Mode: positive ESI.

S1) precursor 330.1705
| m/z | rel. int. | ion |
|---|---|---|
| 149.0599 | 100 | C9H9O2+ (C10H15NO2 lost) |
| 147.0807 | 79 | C10H11O+ (C9H13NO3 lost) |
| 121.0650 | 75 | C8H9O+ |
| 107.0493 | 29 | C7H7O+ |
| 295.1331 | 22 | C19H19O3+ (H2O + NH3 lost) |
| 148.0841 | 10 |  |
| 150.0632 | 10 |  |
| 277.2162 | 7 |  |
| 122.0685 | 7 |  |
| 95.0855 | 7 | C7H11+ |
| 81.0700 | 4 | C6H9+ |
| 81.0337 | 4 | C5H5O+ |
| 295.2269 | 4 |  |
| 296.1364 | 4 |  |
| 133.0650 | 4 |  |
| 93.0700 | 4 |  |
| 191.0706 | 4 |  |
| 109.1013 | 4 |  |
| 99.0442 | 4 |  |
| 67.0546 | 3 |  |
| 95.0492 | 3 |  |
| 85.1014 | 3 |  |
| 155.0706 | 3 |  |
Call: Likely formula C19H20O4 ([M+NH4]+, ion C19H24NO4+). Estimated probability 0.97. RT 4.3 min.
Structure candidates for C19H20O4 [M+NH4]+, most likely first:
  O=C(CCc1cccc(O)c1)CC(=O)CCc1cccc(O)c1 (in silico): 0.21
  none of these: 0.79

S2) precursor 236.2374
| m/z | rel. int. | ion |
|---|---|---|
| 236.2375 | 100 | C16H30N+ precursor |
| 67.0546 | 73 | C5H7+ (C11H23N lost) |
| 81.0701 | 72 | C6H9+ (C10H21N lost) |
| 95.0856 | 71 | C7H11+ (C9H19N lost) |
| 121.1015 | 39 | C9H13+ (C7H17N lost) |
| 191.1434 | 38 |  |
| 93.0699 | 30 | C7H9+ (C9H21N lost) |
| 135.1171 | 26 | C10H15+ (C6H15N lost) |
| 79.0544 | 25 | C6H7+ (C10H23N lost) |
| 69.0702 | 24 | C5H9+ (C11H21N lost) |
| 107.0856 | 24 | C8H11+ (C8H19N lost) |
| 56.0501 | 21 | C3H6N+ (C13H24 lost) |
| 109.1014 | 20 | C8H13+ (C8H17N lost) |
| 119.0859 | 16 | C9H11+ (C7H19N lost) |
| 219.1382 | 16 |  |
| 55.0548 | 14 | C4H7+ (C12H23N lost) |
| 149.1328 | 12 | C11H17+ (C5H13N lost) |
| 83.0857 | 12 | C6H11+ (C10H19N lost) |
| 137.1329 | 11 | C10H17+ (C6H13N lost) |
| 123.1174 | 9 | C9H15+ (C7H15N lost) |
| 97.1013 | 8 | C7H13+ (C9H17N lost) |
| 109.0649 | 8 |  |
| 57.0705 | 7 | C4H9+ (C12H21N lost) |
| 140.1437 | 7 | C9H18N+ (C7H12 lost) |
| 179.1070 | 7 |  |
| 124.1124 | 7 | C8H14N+ (C8H16 lost) |
| 91.8897 | 7 |  |
| 137.0968 | 7 |  |
Call: Composition C16H30N+; not identified further. Estimated probability 0.99. RT 4.3 min.

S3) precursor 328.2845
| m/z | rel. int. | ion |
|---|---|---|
| 210.2219 | 100 | C14H28N+ (C5H10O3 lost) |
| 149.0599 | 59 |  |
| 121.0650 | 55 | C8H9O+ |
| 147.0807 | 41 | C10H11O+ (C9H27NO2 lost) |
| 107.0493 | 18 | C7H7O+ |
| 211.2253 | 17 |  |
| 100.0757 | 15 | C5H10NO+ |
| 295.1329 | 13 |  |
| 95.0855 | 11 | C7H11+ |
| 310.2738 | 10 | C19H36NO2+ (H2O lost) |
| 133.0650 | 9 | C9H9O+ (C10H29NO2 lost) |
| 81.0699 | 7 | C6H9+ |
| 83.0493 | 6 | C5H7O+ |
| 109.1014 | 6 | C8H13+ |
| 69.0702 | 6 | C5H9+ |
| 252.2324 | 4 | C16H30NO+ (C3H8O2 lost) |
| 67.0547 | 4 |  |
| 298.1317 | 3 |  |
| 228.2326 | 3 |  |
Call: Likely formula C19H37NO3 ([M+H]+, ion C19H38NO3+). Estimated probability 0.84. RT 4.2 min.

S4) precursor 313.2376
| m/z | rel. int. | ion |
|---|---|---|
| 107.0493 | 100 | C7H7O+ |
| 121.0651 | 46 | C8H9O+ (C10H24O3 lost) |
| 149.0599 | 32 | C9H9O2+ (C9H24O2 lost) |
| 95.0856 | 27 | C7H11+ |
| 81.0701 | 26 | C6H9+ |
| 113.0962 | 19 | C7H13O+ |
| 147.0808 | 19 | C10H11O+ (C8H22O3 lost) |
| 85.1014 | 19 | C6H13+ |
| 121.1015 | 17 | C9H13+ (C9H20O4 lost) |
| 69.0703 | 17 | C5H9+ |
| 67.0546 | 14 | C5H7+ |
| 109.1014 | 14 | C8H13+ |
| 277.2162 | 14 | C18H29O2+ (2 H2O lost) |
| 93.0700 | 13 | C7H9+ |
| 295.2271 | 12 | C18H31O3+ (H2O lost) |
| 133.0652 | 11 | C9H9O+ (C9H24O3 lost) |
| 83.0857 | 11 | C6H11+ |
| 107.0856 | 10 | C8H11+ |
| 97.1014 | 10 | C7H13+ |
| 87.0442 | 8 | C4H7O2+ |
| 147.1171 | 8 | C11H15+ (C7H18O4 lost) |
| 123.1171 | 8 | C9H15+ (C9H18O4 lost) |
| 108.0526 | 7 |  |
| 119.0858 | 7 | C9H11+ (C9H22O4 lost) |
| 79.0544 | 7 | C6H7+ |
| 97.0648 | 7 | C6H9O+ |
| 105.0700 | 7 | C8H9+ |
| 135.1173 | 7 | C10H15+ (C8H18O4 lost) |
Call: Composition C18H33O4+; not identified further. Estimated probability 1.00. RT 4.5 min.

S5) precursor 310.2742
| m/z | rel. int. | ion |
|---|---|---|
| 310.2742 | 100 | C19H36NO2+ precursor |
| 252.2323 | 41 | C16H30NO+ (C3H6O lost) |
| 83.0493 | 32 | C5H7O+ |
| 60.0449 | 31 | C2H6NO+ |
| 210.2217 | 12 | C14H28N+ (C5H8O2 lost) |
| 100.0757 | 10 | C5H10NO+ |
| 253.2358 | 8 |  |
| 81.0701 | 6 | C6H9+ |
| 95.0855 | 5 | C7H11+ |
| 147.0443 | 5 |  |
| 121.0650 | 5 | C8H9O+ (C11H27NO lost) |
| 69.0703 | 4 | C5H9+ |
| 107.0492 | 4 | C7H7O+ |
| 58.0656 | 4 | C3H8N+ |
| 67.0546 | 4 | C5H7+ |
| 164.1071 | 4 | C10H14NO+ (C9H22O lost) |
| 85.0649 | 3 | C5H9O+ |
| 254.2477 | 3 | C16H32NO+ (C3H4O lost) |
| 109.1014 | 3 | C8H13+ |
| 93.0700 | 3 | C7H9+ |
| 250.2531 | 3 | C17H32N+ (C2H4O2 lost) |
| 97.1013 | 2 | C7H13+ |
| 143.0705 | 2 |  |
| 137.0602 | 2 | C8H9O2+ (C11H27N lost) |
| 149.0600 | 2 |  |
| 212.2369 | 2 | C14H30N+ (C5H6O2 lost) |
| 145.1015 | 2 | C11H13+ (C8H23NO2 lost) |
| 55.0547 | 2 | C4H7+ |
Call: Composition C19H36NO2+; not identified further. Estimated probability 0.96. RT 4.4 min.

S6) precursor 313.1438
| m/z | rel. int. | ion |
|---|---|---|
| 121.0651 | 100 | C8H9O+ (C11H12O3 lost) |
| 149.0600 | 70 | C9H9O2+ (C10H12O2 lost) |
| 147.0807 | 42 | C10H11O+ (C9H10O3 lost) |
| 107.0493 | 32 | C7H7O+ |
| 150.0634 | 9 |  |
| 122.0683 | 9 |  |
| 95.0856 | 5 | C7H11+ |
| 93.0700 | 5 | C7H9+ |
| 148.0841 | 4 |  |
| 121.1014 | 4 |  |
| 113.0963 | 3 |  |
| 108.0526 | 3 |  |
| 85.1014 | 3 |  |
| 109.1015 | 3 |  |
Call: Composition C19H21O4+; not identified further. Likely class: Diarylheptanoids. Estimated probability 1.00. RT 4.5 min.

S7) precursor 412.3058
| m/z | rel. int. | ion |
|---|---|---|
| 294.2428 | 100 | C18H32NO2+ (C5H10O3 lost) |
| 118.0500 | 61 | C4H8NO3+ |
| 394.2953 | 50 | C23H40NO4+ (H2O lost) |
| 295.2462 | 20 |  |
| 395.2987 | 12 |  |
| 72.0447 | 11 | C3H6NO+ |
| 95.0856 | 11 | C7H11+ |
| 177.0548 | 11 | C10H9O3+ |
| 81.0701 | 11 | C6H9+ |
| 155.0705 | 10 | C8H11O3+ |
| 121.1014 | 9 | C9H13+ |
| 135.1170 | 7 | C10H15+ |
| 88.0394 | 7 | C3H6NO2+ |
| 67.0546 | 6 | C5H7+ |
| 109.1014 | 5 | C8H13+ |
| 93.0700 | 5 | C7H9+ |
| 292.2637 | 4 | C19H34NO+ (C4H8O4 lost) |
| 107.0856 | 4 | C8H11+ |
| 79.0545 | 4 | C6H7+ |
| 234.2216 | 4 |  |
| 69.0702 | 4 |  |
| 248.2374 | 4 |  |
| 178.0581 | 3 |  |
| 60.0449 | 3 |  |
| 95.0492 | 3 |  |
Call: Likely formula C23H41NO5 ([M+H]+, ion C23H42NO5+). Estimated probability 0.73. RT 4.4 min.

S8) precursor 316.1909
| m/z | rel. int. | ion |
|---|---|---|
| 133.0651 | 100 | C9H9O+ (C10H17NO2 lost) |
| 107.0493 | 74 | C7H7O+ |
| 147.0807 | 53 | C10H11O+ (C9H15NO2 lost) |
| 281.1537 | 44 | C19H21O2+ (H2O + NH3 lost) |
| 187.1121 | 37 | C13H15O+ (C6H11NO2 lost) |
| 173.0964 | 20 | C12H13O+ (C7H13NO2 lost) |
| 81.0337 | 16 | C5H5O+ |
| 299.1642 | 15 | C19H23O3+ (NH3 lost) |
| 81.0701 | 13 | C6H9+ |
| 67.0546 | 12 | C5H7+ |
| 161.0961 | 12 | C11H13O+ (C8H13NO2 lost) |
| 71.0859 | 12 | C5H11+ |
| 121.0650 | 12 | C8H9O+ (C11H17NO2 lost) |
| 282.1571 | 11 |  |
| 203.1433 | 11 | C14H19O+ (C5H7NO2 lost) |
| 95.0856 | 10 | C7H11+ |
| 83.0857 | 10 | C6H11+ |
| 93.0700 | 10 | C7H9+ |
| 99.0805 | 9 | C6H11O+ |
| 134.0684 | 8 |  |
| 109.1013 | 7 | C8H13+ |
| 105.0701 | 7 | C8H9+ |
| 79.0544 | 7 | C6H7+ |
| 95.0492 | 7 | C6H7O+ |
| 217.1586 | 7 | C15H21O+ (C4H5NO2 lost) |
| 145.0652 | 7 | C10H9O+ (C9H17NO2 lost) |
| 107.0856 | 7 | C8H11+ |
| 121.1014 | 6 | C9H13+ (C10H13NO3 lost) |
Call: Likely formula C19H22O3 ([M+NH4]+, ion C19H26NO3+). Estimated probability 0.96. RT 4.4 min.
Structure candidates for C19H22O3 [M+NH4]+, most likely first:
  1,7-bis(3-hydroxyphenyl)heptan-3-one, O=C(CCCCc1cccc(O)c1)CCc1cccc(O)c1: 0.26
  1,7-bis(3-hydroxyphenyl)heptan-4-one, O=C(CCCc1cccc(O)c1)CCCc1cccc(O)c1: 0.04
  none of these: 0.70

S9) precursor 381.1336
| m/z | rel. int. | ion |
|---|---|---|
| 177.0549 | 100 | C10H9O3+ |
| 231.0653 | 50 | C13H11O4+ (C9H10O2 lost) |
| 155.0704 | 26 | C8H11O3+ |
| 257.0809 | 21 | C15H13O4+ (C7H8O2 lost) |
| 145.0287 | 18 | C9H5O2+ |
| 259.0966 | 17 | C15H15O4+ (C7H6O2 lost) |
| 131.0495 | 16 | C9H7O+ |
| 262.2534 | 15 |  |
| 178.0582 | 12 |  |
| 99.0441 | 10 | C5H7O2+ |
| 232.0690 | 8 |  |
| 95.0492 | 7 | C6H7O+ |
| 363.1238 | 7 | C22H19O5+ (H2O lost) |
| 141.0548 | 5 | C7H9O3+ |
| 263.2567 | 5 |  |
| 81.0701 | 5 | C6H9+ |
| 364.3216 | 5 |  |
| 137.0602 | 4 | C8H9O2+ |
| 85.0285 | 4 | C4H5O2+ |
| 107.0129 | 4 |  |
| 260.1003 | 4 |  |
| 81.0337 | 4 |  |
| 125.0600 | 4 |  |
| 258.0846 | 4 |  |
| 264.2689 | 4 |  |
| 163.0754 | 4 |  |
| 67.0546 | 3 |  |
Call: Composition C22H21O6+; not identified further. Estimated probability 0.93. RT 4.4 min.

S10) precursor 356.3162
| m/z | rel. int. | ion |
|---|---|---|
| 238.2530 | 100 | C16H32N+ (C5H10O3 lost) |
| 338.3058 | 21 | C21H40NO2+ (H2O lost) |
| 95.0856 | 20 | C7H11+ |
| 81.0701 | 18 | C6H9+ |
| 239.2565 | 18 |  |
| 109.1014 | 14 | C8H13+ |
| 83.0493 | 10 | C5H7O+ |
| 90.9766 | 10 |  |
| 83.0856 | 9 | C6H11+ |
| 67.0546 | 8 | C5H7+ |
| 356.3166 | 7 | C21H42NO3+ precursor |
| 280.2641 | 7 | C18H34NO+ (C3H8O2 lost) |
| 69.0703 | 7 | C5H9+ |
| 339.3093 | 7 |  |
| 100.0758 | 7 | C5H10NO+ |
| 123.1171 | 7 | C9H15+ |
| 220.9348 | 6 |  |
| 135.1172 | 5 | C10H15+ |
| 97.1013 | 5 | C7H13+ |
| 121.1014 | 5 | C9H13+ |
| 133.1016 | 5 | C10H13+ |
| 60.0449 | 5 | C2H6NO+ |
| 243.2106 | 5 | C18H27+ (C3H15NO3 lost) |
| 149.1327 | 4 | C11H17+ |
| 275.2010 | 4 |  |
| 147.1171 | 4 |  |
| 261.1854 | 4 |  |
| 93.0699 | 4 |  |
Call: Likely formula C21H41NO3 ([M+H]+, ion C21H42NO3+). Estimated probability 0.81. RT 4.6 min.

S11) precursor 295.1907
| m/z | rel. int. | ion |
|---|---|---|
| 137.0601 | 100 | C8H9O2+ (C9H18O2 lost) |
| 121.0650 | 59 | C8H9O+ (C9H18O3 lost) |
| 277.1800 | 41 | C17H25O3+ (H2O lost) |
| 147.0806 | 27 | C10H11O+ (C7H16O3 lost) |
| 149.0599 | 21 | C9H9O2+ (C8H18O2 lost) |
| 107.0492 | 18 | C7H7O+ (C10H20O3 lost) |
| 81.0701 | 16 | C6H9+ |
| 90.9767 | 16 |  |
| 133.0653 | 15 | C9H9O+ (C8H18O3 lost) |
| 295.1911 | 13 | C17H27O4+ precursor |
| 121.1014 | 12 | C9H13+ (C8H14O4 lost) |
| 111.0442 | 12 | C6H7O2+ (C11H20O2 lost) |
| 278.1833 | 12 |  |
| 203.1799 | 10 | C15H23+ (C2H4O4 lost) |
| 93.0700 | 10 | C7H9+ |
| 135.1171 | 9 | C10H15+ (C7H12O4 lost) |
| 138.0635 | 9 |  |
| 231.1745 | 9 | C16H23O+ (CH2O2 + H2O lost) |
| 107.0856 | 9 | C8H11+ (C9H16O4 lost) |
| 67.0546 | 9 | C5H7+ |
| 147.1171 | 8 | C11H15+ (C6H12O4 lost) |
| 95.0856 | 7 | C7H11+ |
| 79.0544 | 7 | C6H7+ |
| 149.0965 | 6 | C10H13O+ (C7H14O3 lost) |
| 109.1013 | 6 | C8H13+ (C9H14O4 lost) |
| 249.1853 | 6 | C16H25O2+ (CH2O2 lost) |
| 69.0702 | 6 | C5H9+ |
| 123.0807 | 6 | C8H11O+ (C9H16O3 lost) |
Call: Composition C17H27O4+; not identified further. Estimated probability 0.99. RT 4.4 min.

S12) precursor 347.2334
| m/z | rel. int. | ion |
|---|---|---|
| 347.2333 | 100 | C20H31N2O3+ precursor |
| 113.0599 | 76 | C6H9O2+ |
| 218.0816 | 17 | C12H12NO3+ (C8H19N lost) |
| 224.1283 | 16 | C12H18NO3+ (C8H13N lost) |
| 221.0919 | 15 | C11H13N2O3+ (C9H18 lost) |
| 149.0714 | 13 | C8H9N2O+ (C12H22O2 lost) |
| 295.2270 | 12 |  |
| 95.0857 | 10 | C7H11+ |
| 91.0543 | 8 | C7H7+ |
| 192.0661 | 8 | C10H10NO3+ (C10H21N lost) |
| 107.0856 | 8 | C8H11+ |
| 175.0867 | 7 | C10H11N2O+ (C10H20O2 lost) |
| 93.0699 | 7 | C7H9+ |
| 130.0657 | 6 | C9H8N+ |
| 287.2125 | 5 | C18H27N2O+ (C2H4O2 lost) |
| 67.0546 | 5 | C5H7+ |
| 81.0701 | 5 | C6H9+ |
| 109.0285 | 5 | C6H5O2+ |
| 121.0652 | 4 | C8H9O+ |
| 81.0336 | 4 | C5H5O+ |
| 330.2059 | 4 | C20H28NO3+ (NH3 lost) |
| 147.1169 | 4 | C11H15+ |
| 123.0808 | 4 | C8H11O+ |
| 119.0860 | 4 | C9H11+ |
| 91.8894 | 4 |  |
| 194.1176 | 4 | C11H16NO2+ (C9H15NO lost) |
| 146.0605 | 4 | C9H8NO+ |
| 83.0856 | 4 | C6H11+ |
Call: Tentative composition C20H31N2O3+. Estimated probability 0.79. RT 4.3 min.
Structure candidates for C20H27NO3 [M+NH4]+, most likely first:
  Trilostane, CC12CCC3C(CCC45OC4C(=O)C(C#N)CC35C)C1CCC2O: 0.10
  none of these: 0.90

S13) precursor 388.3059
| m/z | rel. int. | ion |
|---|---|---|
| 195.1385 | 100 | C12H19O2+ (C9H23NO3 lost) |
| 317.2475 | 65 | C21H33O2+ (H9NO3 lost) |
| 370.2951 | 59 | C21H40NO4+ (H2O lost) |
| 81.0337 | 56 | C5H5O+ |
| 118.0500 | 40 |  |
| 81.0700 | 37 | C6H9+ |
| 67.0546 | 36 | C5H7+ |
| 109.1013 | 28 | C8H13+ |
| 95.0856 | 28 | C7H11+ |
| 121.1015 | 27 | C9H13+ |
| 193.1227 | 27 | C12H17O2+ (C9H25NO3 lost) |
| 133.1015 | 26 | C10H13+ |
| 95.0492 | 25 | C6H7O+ |
| 235.1693 | 24 |  |
| 83.0857 | 24 | C6H11+ |
| 93.0699 | 23 | C7H9+ |
| 121.0651 | 21 | C8H9O+ |
| 177.1276 | 20 | C12H17O+ |
| 107.0857 | 20 | C8H11+ |
| 131.0858 | 18 | C10H11+ |
| 299.2374 | 17 | C21H31O+ (H11NO4 lost) |
| 79.0544 | 16 | C6H7+ |
| 159.1167 | 16 | C12H15+ |
| 371.2988 | 16 |  |
| 119.0857 | 16 | C9H11+ |
| 145.1015 | 16 | C11H13+ |
| 211.1333 | 16 | C12H19O3+ (C9H23NO2 lost) |
| 293.0916 | 16 |  |
Call: Composition C21H42NO5+; not identified further. Likely class: Fatty Acyls. Estimated probability 0.96. RT 4.4 min.

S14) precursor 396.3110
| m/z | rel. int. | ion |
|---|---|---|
| 236.2373 | 100 | C16H30N+ (C7H12O4 lost) |
| 237.2407 | 20 |  |
| 81.0700 | 18 | C6H9+ |
| 95.0856 | 16 | C7H11+ |
| 67.0546 | 14 | C5H7+ |
| 135.1171 | 12 | C10H15+ |
| 121.1014 | 11 | C9H13+ |
| 93.0699 | 6 | C7H9+ |
| 140.1437 | 5 | C9H18N+ |
| 123.1170 | 5 | C9H15+ |
| 149.1327 | 5 | C11H17+ |
| 107.0856 | 5 | C8H11+ |
| 137.1328 | 4 | C10H17+ |
| 109.1013 | 4 | C8H13+ |
| 79.0544 | 3 |  |
| 69.0702 | 3 |  |
| 219.2108 | 3 |  |
| 83.0857 | 3 |  |
Call: Composition C23H42NO4+; not identified further. Likely class: Fatty Acyls. Estimated probability 0.94. RT 4.5 min.

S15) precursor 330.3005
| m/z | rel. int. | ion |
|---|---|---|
| 212.2376 | 100 | C14H30N+ (C5H10O3 lost) |
| 149.0599 | 18 |  |
| 121.0650 | 17 | C8H9O+ |
| 213.2411 | 16 |  |
| 312.2897 | 16 | C19H38NO2+ (H2O lost) |
| 147.0807 | 15 |  |
| 254.2478 | 10 | C16H32NO+ (C3H8O2 lost) |
| 83.0493 | 7 | C5H7O+ |
| 107.0493 | 5 | C7H7O+ |
| 277.1801 | 4 |  |
| 83.0857 | 3 |  |
| 313.2933 | 3 |  |
| 277.2163 | 3 |  |
Call: Likely formula C19H39NO3 ([M+H]+, ion C19H40NO3+). Estimated probability 0.74. RT 4.4 min.

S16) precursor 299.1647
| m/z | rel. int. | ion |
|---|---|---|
| 133.0652 | 100 | C9H9O+ (C10H14O2 lost) |
| 107.0493 | 82 | C7H7O+ (C12H16O2 lost) |
| 147.0808 | 47 | C10H11O+ (C9H12O2 lost) |
| 187.1122 | 25 | C13H15O+ (C6H8O2 lost) |
| 173.0966 | 22 | C12H13O+ (C7H10O2 lost) |
| 281.1537 | 15 | C19H21O2+ (H2O lost) |
| 161.0962 | 13 | C11H13O+ (C8H10O2 lost) |
| 134.0685 | 10 |  |
| 145.0652 | 9 | C10H9O+ (C9H14O2 lost) |
| 108.0527 | 7 |  |
| 148.0842 | 6 |  |
| 95.0856 | 6 |  |
| 98.0603 | 5 |  |
| 188.1155 | 5 |  |
| 121.0652 | 4 | C8H9O+ (C11H14O2 lost) |
| 81.0701 | 4 |  |
| 69.0703 | 4 |  |
| 282.1570 | 3 |  |
| 105.0701 | 3 | C8H9+ (C11H14O3 lost) |
| 89.0598 | 3 |  |
| 81.0337 | 3 |  |
| 91.8877 | 3 |  |
| 121.1014 | 3 |  |
| 109.1014 | 3 |  |
| 93.0699 | 3 | C7H9+ |
| 67.0546 | 3 |  |
Call: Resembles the [M+H-H2O]+ spectrum of Enterodiol (OCC(Cc1cccc(O)c1)C(CO)Cc1cccc(O)c1, m/z 285.1485); the precursor differs by +CH2. That gives C19H23O3+. Probably one more CH2 (methylated form or homolog); the site is not known. The link is tentative. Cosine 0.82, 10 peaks. RT 4.4 min.

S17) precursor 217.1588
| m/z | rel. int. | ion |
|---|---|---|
| 119.0857 | 100 | C9H11+ (C6H10O lost) |
| 217.1587 | 81 | C15H21O+ precursor |
| 121.1013 | 46 | C9H13+ (C6H8O lost) |
| 199.1487 | 41 | C15H19+ (H2O lost) |
| 129.0701 | 40 | C10H9+ (C5H12O lost) |
| 97.0285 | 38 |  |
| 91.0543 | 36 | C7H7+ (C8H14O lost) |
| 79.0544 | 32 | C6H7+ (C9H14O lost) |
| 131.0858 | 31 | C10H11+ (C5H10O lost) |
| 81.0701 | 30 | C6H9+ (C9H12O lost) |
| 157.1013 | 30 | C12H13+ (C3H8O lost) |
| 83.0492 | 27 | C5H7O+ (C10H14 lost) |
| 81.0336 | 24 | C5H5O+ (C10H16 lost) |
| 67.0546 | 23 | C5H7+ (C10H14O lost) |
| 93.0699 | 23 | C7H9+ (C8H12O lost) |
| 107.0856 | 23 | C8H11+ (C7H10O lost) |
| 105.0700 | 23 | C8H9+ (C7H12O lost) |
| 117.0701 | 23 | C9H9+ (C6H12O lost) |
| 143.0857 | 22 | C11H11+ (C4H10O lost) |
| 107.0493 | 22 | C7H7O+ (C8H14 lost) |
| 133.1015 | 19 | C10H13+ (C5H8O lost) |
| 145.1015 | 18 | C11H13+ (C4H8O lost) |
| 121.0651 | 18 | C8H9O+ (C7H12 lost) |
| 95.0856 | 18 | C7H11+ (C8H10O lost) |
| 141.0549 | 16 |  |
| 135.0806 | 16 | C9H11O+ (C6H10 lost) |
| 80.9480 | 16 |  |
| 69.0702 | 16 | C5H9+ (C10H12O lost) |
Call: Composition C15H21O+; not identified further. Estimated probability 1.00. RT 4.5 min.

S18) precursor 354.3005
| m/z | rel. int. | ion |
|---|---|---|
| 236.2373 | 100 | C16H30N+ (C5H10O3 lost) |
| 336.2897 | 22 | C21H38NO2+ (H2O lost) |
| 237.2408 | 20 |  |
| 81.0701 | 17 | C6H9+ |
| 95.0856 | 14 | C7H11+ |
| 67.0546 | 12 | C5H7+ |
| 163.0390 | 11 |  |
| 121.1014 | 11 | C9H13+ |
| 135.1171 | 10 | C10H15+ |
| 177.0549 | 10 |  |
| 271.0965 | 9 |  |
| 83.0493 | 7 | C5H7O+ |
| 337.2931 | 6 |  |
| 93.0700 | 5 | C7H9+ |
| 109.1013 | 5 | C8H13+ |
| 149.1326 | 4 | C11H17+ |
| 219.2108 | 4 | C16H27+ (C5H13NO3 lost) |
| 140.1437 | 4 |  |
| 278.2477 | 4 |  |
| 137.1329 | 4 |  |
| 107.0857 | 4 |  |
| 123.1170 | 3 |  |
| 354.3007 | 3 | C21H40NO3+ precursor |
| 69.0702 | 3 |  |
| 60.0449 | 3 |  |
| 145.0286 | 3 |  |
Call: Likely formula C21H39NO3 ([M+H]+, ion C21H40NO3+). Estimated probability 0.89. RT 4.4 min.

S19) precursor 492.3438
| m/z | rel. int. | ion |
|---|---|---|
| 110.0715 | 100 | C5H8N3+ |
| 156.0769 | 46 | C6H10N3O2+ |
| 492.3434 | 38 | C27H46N3O5+ precursor |
| 81.0700 | 15 | C6H9+ |
| 177.0553 | 15 | C10H9O3+ |
| 95.0855 | 15 | C7H11+ |
| 95.0605 | 15 | C5H7N2+ |
| 109.1015 | 13 | C8H13+ |
| 93.0701 | 12 | C7H9+ |
| 107.0857 | 12 | C8H11+ |
| 69.0702 | 12 | C5H9+ |
| 119.0859 | 12 | C9H11+ |
| 165.0913 | 11 | C10H13O2+ |
| 131.0861 | 10 | C10H11+ |
| 386.3176 | 9 | C24H40N3O+ (C3H6O4 lost) |
| 149.0964 | 9 | C10H13O+ |
| 133.1015 | 9 | C10H13+ |
| 105.0702 | 8 | C8H9+ |
| 432.3239 | 8 |  |
| 121.1016 | 8 | C9H13+ |
| 81.0337 | 8 | C5H5O+ |
| 83.0605 | 8 | C4H7N2+ |
| 137.0600 | 8 | C8H9O2+ |
| 135.1173 | 8 | C10H15+ |
| 446.3381 | 7 | C26H44N3O3+ (CH2O2 lost) |
| 151.0391 | 7 | C8H7O3+ |
| 67.0546 | 7 | C5H7+ |
| 121.0651 | 6 | C8H9O+ |
Call: Composition C27H46N3O5+; not identified further. Estimated probability 0.97. RT 4.1 min.

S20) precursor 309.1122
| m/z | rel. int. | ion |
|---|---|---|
| 147.0443 | 100 | C9H7O2+ (C10H10O2 lost) |
| 225.0910 | 44 | C15H13O2+ (C4H4O2 lost) |
| 131.0494 | 13 | C9H7O+ (C10H10O3 lost) |
| 148.0476 | 11 |  |
| 309.1122 | 10 | C19H17O4+ precursor |
| 226.0944 | 8 |  |
| 121.0650 | 6 | C8H9O+ (C11H8O3 lost) |
| 107.0492 | 6 | C7H7O+ |
| 189.0550 | 4 | C11H9O3+ (C8H8O lost) |
| 119.0494 | 4 | C8H7O+ (C11H10O3 lost) |
Call: [M+H]+, C19H16O4, O=C(C=Cc1ccc(O)cc1)CC(=O)C=Cc1ccc(O)cc1, Bisdemethoxycurcumin [level 2] Alternative with the same formula: 5-hydroxy-1,7-bis(4-hydroxyphenyl)hepta-1,4,6-trien-3-one (O=C(C=Cc1ccc(O)cc1)C=C(O)C=Cc1ccc(O)cc1). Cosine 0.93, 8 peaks. RT 4.5 min.

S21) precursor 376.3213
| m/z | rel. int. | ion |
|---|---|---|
| 376.3210 | 100 | C24H42NO2+ precursor |
| 149.1327 | 74 | C11H17+ |
| 81.0701 | 65 | C6H9+ |
| 95.0856 | 60 | C7H11+ |
| 359.2944 | 59 | C24H39O2+ (NH3 lost) |
| 135.1171 | 58 | C10H15+ |
| 109.1014 | 53 | C8H13+ |
| 163.1482 | 47 | C12H19+ |
| 121.1013 | 43 | C9H13+ |
| 195.1385 | 28 | C12H19O2+ (C12H23N lost) |
| 107.0857 | 27 | C8H11+ |
| 83.0856 | 22 | C6H11+ |
| 123.1170 | 21 | C9H15+ |
| 360.2977 | 19 |  |
| 177.1641 | 18 | C13H21+ (C11H21NO2 lost) |
| 93.0699 | 17 | C7H9+ |
| 249.1849 | 15 | C16H25O2+ (C8H17N lost) |
| 209.1539 | 15 | C13H21O2+ (C11H21N lost) |
| 67.0546 | 14 | C5H7+ |
| 181.1226 | 14 | C11H17O2+ (C13H25N lost) |
| 137.1330 | 13 | C10H17+ |
| 217.1948 | 12 | C16H25+ (C8H17NO2 lost) |
| 203.1801 | 12 | C15H23+ (C9H19NO2 lost) |
| 133.1015 | 12 | C10H13+ |
| 263.2005 | 12 | C17H27O2+ (C7H15N lost) |
| 189.1640 | 11 | C14H21+ (C10H21NO2 lost) |
| 175.1482 | 11 | C13H19+ |
| 151.1118 | 11 | C10H15O+ |
Call: Composition C24H42NO2+; not identified further. Estimated probability 1.00. RT 4.2 min.

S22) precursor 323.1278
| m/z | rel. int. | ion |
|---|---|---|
| 147.0443 | 100 | C9H7O2+ (C11H12O2 lost) |
| 163.0390 | 68 | C9H7O3+ (C11H12O lost) |
| 107.0493 | 64 | C7H7O+ |
| 241.0860 | 54 | C15H13O3+ (C5H6O lost) |
| 137.0602 | 29 | C8H9O2+ (C12H10O2 lost) |
| 131.0495 | 26 | C9H7O+ (C11H12O3 lost) |
| 223.0756 | 24 | C15H11O2+ (C5H8O2 lost) |
| 255.1016 | 24 | C16H15O3+ (C4H4O lost) |
| 229.0860 | 21 | C14H13O3+ (C6H6O lost) |
| 177.0549 | 11 | C10H9O3+ (C10H10O lost) |
| 145.0286 | 9 | C9H5O2+ (C11H14O2 lost) |
| 161.0597 | 7 | C10H9O2+ (C10H10O2 lost) |
| 323.1281 | 7 | C20H19O4+ precursor |
| 199.0759 | 6 | C13H11O2+ (C7H8O2 lost) |
| 108.0526 | 6 |  |
| 256.1053 | 6 |  |
| 121.0286 | 6 | C7H5O2+ |
| 195.0811 | 5 | C14H11O+ (C6H8O3 lost) |
| 123.0443 | 5 | C7H7O2+ |
| 95.0856 | 5 | C7H11+ |
| 119.0494 | 4 | C8H7O+ |
| 121.1014 | 4 |  |
| 109.1014 | 3 |  |
| 203.0709 | 3 |  |
| 197.0602 | 3 |  |
| 145.0650 | 3 |  |
| 91.8885 | 3 |  |
| 189.0552 | 3 |  |
Call: Likely formula C20H18O4 ([M+H]+, ion C20H19O4+). Estimated probability 0.85. RT 4.2 min.
